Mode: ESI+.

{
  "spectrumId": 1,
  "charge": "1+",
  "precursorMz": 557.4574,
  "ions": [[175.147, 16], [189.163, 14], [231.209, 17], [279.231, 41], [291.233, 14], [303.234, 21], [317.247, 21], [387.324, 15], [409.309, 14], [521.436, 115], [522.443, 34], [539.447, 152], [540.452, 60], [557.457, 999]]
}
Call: The ion is C36H61O4+. Likely class: Fatty Acyls. Estimated probability 0.98. Retention 4.4 min.
Fragment ions: m/z 557.457 C36H61O4+ (precursor) | m/z 539.447 C36H59O3+ | m/z 521.436 C36H57O2+ | m/z 387.324 C26H43O2+ | m/z 317.247 C21H33O2+ | m/z 291.233 C19H31O2+ | m/z 279.231 C18H31O2+ | m/z 231.209 C17H27+ | m/z 189.163 C14H21+ | m/z 175.147 C13H19+

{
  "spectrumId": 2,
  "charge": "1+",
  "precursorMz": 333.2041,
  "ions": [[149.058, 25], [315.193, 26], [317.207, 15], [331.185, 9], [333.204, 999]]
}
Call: The ion is C18H30NaO4+. Another ion of the same compound would help confirm this. Estimated probability 0.98. Retention 3.6 min.
Fragment ions: m/z 333.204 C18H30NaO4+ (precursor) | m/z 315.193 C18H28NaO3+ | m/z 149.058 C9H9O2+

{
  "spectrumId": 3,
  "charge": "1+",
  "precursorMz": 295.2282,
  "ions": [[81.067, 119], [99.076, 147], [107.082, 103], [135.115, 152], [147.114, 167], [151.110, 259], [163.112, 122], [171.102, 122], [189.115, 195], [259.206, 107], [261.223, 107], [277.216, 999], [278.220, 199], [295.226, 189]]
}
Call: The ion is C18H31O3+. Estimated probability 0.98. Retention 3.9 min.
Fragment ions: m/z 295.226 C18H31O3+ (precursor) | m/z 277.216 C18H29O2+ | m/z 259.206 C18H27O+ | m/z 171.102 C9H15O3+ | m/z 163.112 C11H15O+ | m/z 151.110 C10H15O+ | m/z 135.115 C10H15+

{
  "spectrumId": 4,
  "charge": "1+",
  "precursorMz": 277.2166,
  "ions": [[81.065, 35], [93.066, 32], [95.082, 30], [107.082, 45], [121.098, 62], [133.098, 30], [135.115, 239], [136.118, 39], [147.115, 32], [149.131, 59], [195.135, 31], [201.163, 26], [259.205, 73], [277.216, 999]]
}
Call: The ion is C18H29O2+. Estimated probability 1.00. Retention 3.5 min.
Fragment ions: m/z 277.216 C18H29O2+ (precursor) | m/z 259.205 C18H27O+ | m/z 201.163 C15H21+ | m/z 195.135 C12H19O2+ | m/z 149.131 C11H17+ | m/z 147.115 C11H15+ | m/z 135.115 C10H15+

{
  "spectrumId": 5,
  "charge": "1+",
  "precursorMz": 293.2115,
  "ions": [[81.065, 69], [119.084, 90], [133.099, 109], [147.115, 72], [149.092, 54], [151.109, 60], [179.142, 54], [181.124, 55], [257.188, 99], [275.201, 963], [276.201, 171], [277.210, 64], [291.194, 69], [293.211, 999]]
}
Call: The ion is C18H29O3+. Estimated probability 0.99. Retention 3.3 min.
Fragment ions: m/z 293.211 C18H29O3+ (precursor) | m/z 275.201 C18H27O2+ | m/z 257.188 C18H25O+ | m/z 179.142 C12H19O+ | m/z 147.115 C11H15+ | m/z 119.084 C9H11+

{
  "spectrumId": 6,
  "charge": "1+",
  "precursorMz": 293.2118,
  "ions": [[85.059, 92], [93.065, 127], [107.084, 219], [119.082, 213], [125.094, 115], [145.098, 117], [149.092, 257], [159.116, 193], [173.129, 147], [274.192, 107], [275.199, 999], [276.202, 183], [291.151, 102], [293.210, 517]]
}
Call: The ion is C18H29O3+. Estimated probability 0.99. Retention 3.2 min.
Fragment ions: m/z 293.210 C18H29O3+ (precursor) | m/z 275.199 C18H27O2+ | m/z 159.116 C12H15+ | m/z 107.084 C8H11+

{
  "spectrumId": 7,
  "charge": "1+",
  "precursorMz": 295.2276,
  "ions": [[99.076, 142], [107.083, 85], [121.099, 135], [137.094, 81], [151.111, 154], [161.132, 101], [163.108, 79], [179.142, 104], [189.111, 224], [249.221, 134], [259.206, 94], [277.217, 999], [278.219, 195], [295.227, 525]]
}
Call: The ion is C18H31O3+. Estimated probability 1.00. Retention 3.4 min.
Fragment ions: m/z 295.227 C18H31O3+ (precursor) | m/z 277.217 C18H29O2+ | m/z 259.206 C18H27O+ | m/z 249.221 C17H29O+ | m/z 179.142 C12H19O+ | m/z 161.132 C12H17+ | m/z 151.111 C10H15O+ | m/z 137.094 C9H13O+ | m/z 121.099 C9H13+

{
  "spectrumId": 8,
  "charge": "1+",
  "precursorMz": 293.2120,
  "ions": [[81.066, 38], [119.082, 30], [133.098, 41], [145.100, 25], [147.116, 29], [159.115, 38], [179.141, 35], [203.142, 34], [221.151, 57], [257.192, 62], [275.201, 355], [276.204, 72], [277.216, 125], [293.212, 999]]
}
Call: The ion is C18H29O3+. Estimated probability 0.95. Retention 3.7 min.
Fragment ions: m/z 293.212 C18H29O3+ (precursor) | m/z 275.201 C18H27O2+ | m/z 221.151 C14H21O2+ | m/z 203.142 C14H19O+ | m/z 179.141 C12H19O+ | m/z 159.115 C12H15+ | m/z 147.116 C11H15+ | m/z 145.100 C11H13+

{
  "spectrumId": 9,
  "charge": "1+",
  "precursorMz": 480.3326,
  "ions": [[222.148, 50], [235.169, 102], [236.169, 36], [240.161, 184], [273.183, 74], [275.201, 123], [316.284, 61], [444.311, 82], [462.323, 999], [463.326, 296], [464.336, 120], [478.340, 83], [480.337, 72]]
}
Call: Likely formula C27H45NO6 ([M+H]+, ion C27H46NO6+). Estimated probability 0.74. Retention 3.8 min.
Chance of each structure for C27H45NO6 [M+H]+: CC1CCC2N(C1)CC1C(C(O)CC3(O)C4CC(O)C5CC(O)CCC5(C)C4CC13O)C2(C)O (0.20) | CC(CCC(=O)O)C1CCC2C3C(O)CC4CC(NC(CO)C(=O)O)CCC4(C)C3CCC12C (0.06) | not listed (0.74)
Fragment ions: m/z 462.323 C27H44NO5+ | m/z 444.311 C27H42NO4+ | m/z 316.284 C18H38NO3+ | m/z 275.201 C18H27O2+ | m/z 273.183 C18H25O2+ | m/z 240.161 C13H22NO3+ | m/z 235.169 C15H23O2+ | m/z 222.148 C13H20NO2+

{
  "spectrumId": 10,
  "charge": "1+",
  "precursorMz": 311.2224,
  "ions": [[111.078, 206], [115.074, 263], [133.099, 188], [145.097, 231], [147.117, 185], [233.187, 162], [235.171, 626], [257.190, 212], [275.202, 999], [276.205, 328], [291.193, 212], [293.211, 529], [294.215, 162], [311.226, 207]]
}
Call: The ion is C18H31O4+. Estimated probability 0.95. Retention 3.2 min.
Fragment ions: m/z 293.211 C18H29O3+ | m/z 275.202 C18H27O2+ | m/z 257.190 C18H25O+ | m/z 235.171 C15H23O2+ | m/z 233.187 C16H25O+ | m/z 147.117 C11H15+ | m/z 115.074 C6H11O2+

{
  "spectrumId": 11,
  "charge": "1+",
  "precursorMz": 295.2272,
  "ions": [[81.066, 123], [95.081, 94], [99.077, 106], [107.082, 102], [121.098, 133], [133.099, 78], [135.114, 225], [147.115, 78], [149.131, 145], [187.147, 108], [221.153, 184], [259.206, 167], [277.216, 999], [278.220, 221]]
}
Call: The ion is C18H31O3+. Estimated probability 1.00. Retention 3.6 min.
Fragment ions: m/z 277.216 C18H29O2+ | m/z 259.206 C18H27O+ | m/z 221.153 C14H21O2+ | m/z 149.131 C11H17+ | m/z 147.115 C11H15+ | m/z 133.099 C10H13+

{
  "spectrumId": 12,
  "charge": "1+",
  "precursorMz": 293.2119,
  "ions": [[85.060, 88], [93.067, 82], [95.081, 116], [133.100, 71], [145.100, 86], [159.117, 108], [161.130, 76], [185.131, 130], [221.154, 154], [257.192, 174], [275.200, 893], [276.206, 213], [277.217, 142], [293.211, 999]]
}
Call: The ion is C18H29O3+. Estimated probability 0.96. Retention 3.7 min.
Fragment ions: m/z 293.211 C18H29O3+ (precursor) | m/z 275.200 C18H27O2+ | m/z 221.154 C14H21O2+ | m/z 159.117 C12H15+ | m/z 145.100 C11H13+ | m/z 133.100 C10H13+

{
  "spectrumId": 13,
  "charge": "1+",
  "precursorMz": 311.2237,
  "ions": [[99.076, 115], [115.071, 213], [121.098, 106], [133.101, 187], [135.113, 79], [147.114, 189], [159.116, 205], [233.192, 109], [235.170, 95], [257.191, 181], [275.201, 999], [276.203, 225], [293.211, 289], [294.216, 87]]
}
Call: The ion is C18H31O4+. Estimated probability 0.95. Retention 3.9 min.
Fragment ions: m/z 293.211 C18H29O3+ | m/z 275.201 C18H27O2+ | m/z 257.191 C18H25O+ | m/z 235.170 C15H23O2+ | m/z 159.116 C12H15+ | m/z 133.101 C10H13+

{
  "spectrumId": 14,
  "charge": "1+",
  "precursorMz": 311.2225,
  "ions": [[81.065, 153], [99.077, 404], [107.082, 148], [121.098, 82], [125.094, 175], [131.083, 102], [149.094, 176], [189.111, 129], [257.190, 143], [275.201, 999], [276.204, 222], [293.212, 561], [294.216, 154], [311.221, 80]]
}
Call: The ion is C18H31O4+. Estimated probability 1.00. Retention 3.6 min.
Fragment ions: m/z 311.221 C18H31O4+ (precursor) | m/z 293.212 C18H29O3+ | m/z 275.201 C18H27O2+ | m/z 257.190 C18H25O+ | m/z 189.111 C9H17O4+ | m/z 149.094 C10H13O+ | m/z 125.094 C8H13O+

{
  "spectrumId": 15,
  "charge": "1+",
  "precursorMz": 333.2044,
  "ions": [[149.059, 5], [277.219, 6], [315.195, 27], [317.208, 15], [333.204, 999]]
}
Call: The ion is C18H30NaO4+. Another ion of the same compound would help confirm this. Estimated probability 0.97. Retention 3.6 min.
Fragment ions: m/z 333.204 C18H30NaO4+ (precursor) | m/z 315.195 C18H28NaO3+ | m/z 149.059 C9H9O2+

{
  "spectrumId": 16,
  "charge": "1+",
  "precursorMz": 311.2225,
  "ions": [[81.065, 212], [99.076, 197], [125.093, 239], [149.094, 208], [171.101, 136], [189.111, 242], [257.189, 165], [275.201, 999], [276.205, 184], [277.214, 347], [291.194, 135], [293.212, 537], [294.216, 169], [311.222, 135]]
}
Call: The ion is C18H31O4+. Estimated probability 0.97. Retention 3.7 min.
Fragment ions: m/z 311.222 C18H31O4+ (precursor) | m/z 293.212 C18H29O3+ | m/z 275.201 C18H27O2+ | m/z 257.189 C18H25O+ | m/z 189.111 C9H17O4+ | m/z 171.101 C9H15O3+ | m/z 149.094 C10H13O+

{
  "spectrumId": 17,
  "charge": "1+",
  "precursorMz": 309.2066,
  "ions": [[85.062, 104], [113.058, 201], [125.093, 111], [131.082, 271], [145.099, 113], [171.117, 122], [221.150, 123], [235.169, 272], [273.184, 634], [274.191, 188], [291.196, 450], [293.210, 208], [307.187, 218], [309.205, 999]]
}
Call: The ion is C18H29O4+. Estimated probability 0.98. Retention 3.3 min.
Fragment ions: m/z 309.205 C18H29O4+ (precursor) | m/z 291.196 C18H27O3+ | m/z 273.184 C18H25O2+ | m/z 235.169 C15H23O2+ | m/z 145.099 C11H13+ | m/z 113.058 C6H9O2+

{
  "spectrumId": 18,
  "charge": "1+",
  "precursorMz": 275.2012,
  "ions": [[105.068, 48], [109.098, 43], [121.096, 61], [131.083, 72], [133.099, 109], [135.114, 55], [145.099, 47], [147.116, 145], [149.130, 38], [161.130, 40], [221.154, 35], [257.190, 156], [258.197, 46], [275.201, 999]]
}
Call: The ion is C18H27O2+. Estimated probability 1.00. Retention 3.6 min.
Fragment ions: m/z 275.201 C18H27O2+ (precursor) | m/z 257.190 C18H25O+ | m/z 221.154 C14H21O2+ | m/z 149.130 C11H17+ | m/z 147.116 C11H15+ | m/z 145.099 C11H13+ | m/z 133.099 C10H13+ | m/z 131.083 C10H11+ | m/z 105.068 C8H9+

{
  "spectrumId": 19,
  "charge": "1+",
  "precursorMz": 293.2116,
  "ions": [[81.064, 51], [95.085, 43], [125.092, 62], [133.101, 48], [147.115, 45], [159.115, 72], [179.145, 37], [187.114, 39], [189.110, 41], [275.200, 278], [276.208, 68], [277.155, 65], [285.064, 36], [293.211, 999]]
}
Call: The ion is C18H29O3+. Estimated probability 0.93. Retention 3.0 min.
Fragment ions: m/z 293.211 C18H29O3+ (precursor) | m/z 275.200 C18H27O2+ | m/z 159.115 C12H15+ | m/z 147.115 C11H15+ | m/z 133.101 C10H13+ | m/z 95.085 C7H11+

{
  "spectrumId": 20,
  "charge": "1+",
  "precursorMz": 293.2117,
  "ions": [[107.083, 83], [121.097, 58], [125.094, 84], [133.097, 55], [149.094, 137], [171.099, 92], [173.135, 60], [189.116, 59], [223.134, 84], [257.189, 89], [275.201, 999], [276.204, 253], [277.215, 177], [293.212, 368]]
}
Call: The ion is C18H29O3+. Estimated probability 1.00. Retention 3.8 min.
Fragment ions: m/z 293.212 C18H29O3+ (precursor) | m/z 275.201 C18H27O2+ | m/z 257.189 C18H25O+ | m/z 223.134 C13H19O3+ | m/z 149.094 C10H13O+ | m/z 125.094 C8H13O+

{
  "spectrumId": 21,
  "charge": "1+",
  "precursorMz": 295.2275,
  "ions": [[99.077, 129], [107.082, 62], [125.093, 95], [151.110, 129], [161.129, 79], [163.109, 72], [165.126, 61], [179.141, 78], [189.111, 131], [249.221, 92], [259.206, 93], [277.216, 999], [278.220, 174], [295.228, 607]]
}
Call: The ion is C18H31O3+. Estimated probability 1.00. Retention 3.4 min.
Fragment ions: m/z 295.228 C18H31O3+ (precursor) | m/z 277.216 C18H29O2+ | m/z 259.206 C18H27O+ | m/z 249.221 C17H29O+ | m/z 179.141 C12H19O+ | m/z 165.126 C11H17O+ | m/z 151.110 C10H15O+

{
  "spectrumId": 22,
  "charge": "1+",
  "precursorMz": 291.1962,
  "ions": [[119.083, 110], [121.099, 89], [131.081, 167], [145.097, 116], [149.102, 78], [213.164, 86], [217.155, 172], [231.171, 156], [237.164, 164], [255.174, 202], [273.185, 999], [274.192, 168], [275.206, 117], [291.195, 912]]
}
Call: The ion is C18H27O3+. Estimated probability 1.00. Retention 3.3 min.
Fragment ions: m/z 291.195 C18H27O3+ (precursor) | m/z 273.185 C18H25O2+ | m/z 255.174 C18H23O+ | m/z 237.164 C18H21+ | m/z 231.171 C16H23O+ | m/z 217.155 C15H21O+ | m/z 213.164 C16H21+

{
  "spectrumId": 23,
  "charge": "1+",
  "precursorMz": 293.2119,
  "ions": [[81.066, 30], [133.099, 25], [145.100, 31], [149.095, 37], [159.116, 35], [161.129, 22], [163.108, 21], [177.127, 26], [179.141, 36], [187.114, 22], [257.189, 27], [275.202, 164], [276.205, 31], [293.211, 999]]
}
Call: The ion is C18H29O3+. Estimated probability 0.99. Retention 3.8 min.
Fragment ions: m/z 293.211 C18H29O3+ (precursor) | m/z 275.202 C18H27O2+ | m/z 257.189 C18H25O+ | m/z 179.141 C12H19O+ | m/z 177.127 C12H17O+ | m/z 159.116 C12H15+ | m/z 149.095 C10H13O+ | m/z 145.100 C11H13+ | m/z 133.099 C10H13+

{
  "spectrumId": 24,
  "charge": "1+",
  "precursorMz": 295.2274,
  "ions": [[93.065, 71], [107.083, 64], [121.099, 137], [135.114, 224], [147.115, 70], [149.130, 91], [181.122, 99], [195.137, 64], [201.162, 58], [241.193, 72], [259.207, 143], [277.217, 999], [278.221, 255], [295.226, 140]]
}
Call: The ion is C18H31O3+. Estimated probability 1.00. Retention 3.6 min.
Fragment ions: m/z 295.226 C18H31O3+ (precursor) | m/z 277.217 C18H29O2+ | m/z 259.207 C18H27O+ | m/z 241.193 C18H25+ | m/z 201.162 C15H21+ | m/z 195.137 C12H19O2+ | m/z 181.122 C11H17O2+ | m/z 147.115 C11H15+

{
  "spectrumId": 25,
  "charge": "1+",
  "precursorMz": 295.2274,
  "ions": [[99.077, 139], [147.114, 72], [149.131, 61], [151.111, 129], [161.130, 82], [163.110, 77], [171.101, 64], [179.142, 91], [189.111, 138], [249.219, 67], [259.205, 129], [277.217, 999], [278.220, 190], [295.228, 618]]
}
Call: The ion is C18H31O3+. Estimated probability 1.00. Retention 3.4 min.
Fragment ions: m/z 295.228 C18H31O3+ (precursor) | m/z 277.217 C18H29O2+ | m/z 259.205 C18H27O+ | m/z 249.219 C17H29O+ | m/z 179.142 C12H19O+ | m/z 171.101 C9H15O3+ | m/z 163.110 C11H15O+ | m/z 151.111 C10H15O+ | m/z 149.131 C11H17+

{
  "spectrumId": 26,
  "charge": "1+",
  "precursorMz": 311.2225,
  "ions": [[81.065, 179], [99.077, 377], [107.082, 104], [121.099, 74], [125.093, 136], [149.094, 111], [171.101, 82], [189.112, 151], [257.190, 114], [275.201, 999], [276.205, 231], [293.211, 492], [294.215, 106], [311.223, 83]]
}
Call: The ion is C18H31O4+. Estimated probability 1.00. Retention 3.6 min.
Fragment ions: m/z 311.223 C18H31O4+ (precursor) | m/z 293.211 C18H29O3+ | m/z 275.201 C18H27O2+ | m/z 257.190 C18H25O+ | m/z 189.112 C9H17O4+ | m/z 171.101 C9H15O3+ | m/z 149.094 C10H13O+ | m/z 121.099 C9H13+

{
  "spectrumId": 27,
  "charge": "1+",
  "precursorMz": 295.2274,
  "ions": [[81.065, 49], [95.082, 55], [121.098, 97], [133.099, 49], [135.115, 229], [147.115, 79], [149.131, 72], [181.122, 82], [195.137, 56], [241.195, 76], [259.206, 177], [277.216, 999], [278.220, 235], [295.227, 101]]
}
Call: The ion is C18H31O3+. Estimated probability 1.00. Retention 3.5 min.
Fragment ions: m/z 295.227 C18H31O3+ (precursor) | m/z 277.216 C18H29O2+ | m/z 259.206 C18H27O+ | m/z 241.195 C18H25+ | m/z 195.137 C12H19O2+ | m/z 181.122 C11H17O2+ | m/z 149.131 C11H17+ | m/z 147.115 C11H15+ | m/z 135.115 C10H15+ | m/z 133.099 C10H13+

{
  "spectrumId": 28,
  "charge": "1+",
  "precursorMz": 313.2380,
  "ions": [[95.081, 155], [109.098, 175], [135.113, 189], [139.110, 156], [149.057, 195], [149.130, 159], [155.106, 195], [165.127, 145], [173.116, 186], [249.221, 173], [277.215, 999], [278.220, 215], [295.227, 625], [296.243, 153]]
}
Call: The ion is C18H33O4+. Estimated probability 1.00. Retention 3.4 min.
Fragment ions: m/z 295.227 C18H31O3+ | m/z 277.215 C18H29O2+ | m/z 249.221 C17H29O+ | m/z 173.116 C9H17O3+ | m/z 165.127 C11H17O+ | m/z 155.106 C9H15O2+ | m/z 139.110 C9H15O+

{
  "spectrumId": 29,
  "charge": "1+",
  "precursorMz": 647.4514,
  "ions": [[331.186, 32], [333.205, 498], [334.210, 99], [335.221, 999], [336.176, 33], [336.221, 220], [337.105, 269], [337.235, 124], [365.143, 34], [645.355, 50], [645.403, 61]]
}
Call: The ion is C36H64NaO8+. Estimated probability 0.98. Retention 4.0 min.

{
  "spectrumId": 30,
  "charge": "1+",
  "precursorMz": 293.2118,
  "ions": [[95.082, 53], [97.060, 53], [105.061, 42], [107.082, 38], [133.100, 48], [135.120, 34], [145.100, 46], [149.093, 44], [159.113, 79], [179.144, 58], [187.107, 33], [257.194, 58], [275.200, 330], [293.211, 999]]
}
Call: The ion is C18H29O3+. Estimated probability 0.95. Retention 2.9 min.
Fragment ions: m/z 293.211 C18H29O3+ (precursor) | m/z 275.200 C18H27O2+ | m/z 179.144 C12H19O+ | m/z 145.100 C11H13+ | m/z 133.100 C10H13+

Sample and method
Organism or sample type: Homo sapiens
MS platform: maXis
Run details: material: skin; clinical group: healthy
Title: DrugMetabolism
Keywords: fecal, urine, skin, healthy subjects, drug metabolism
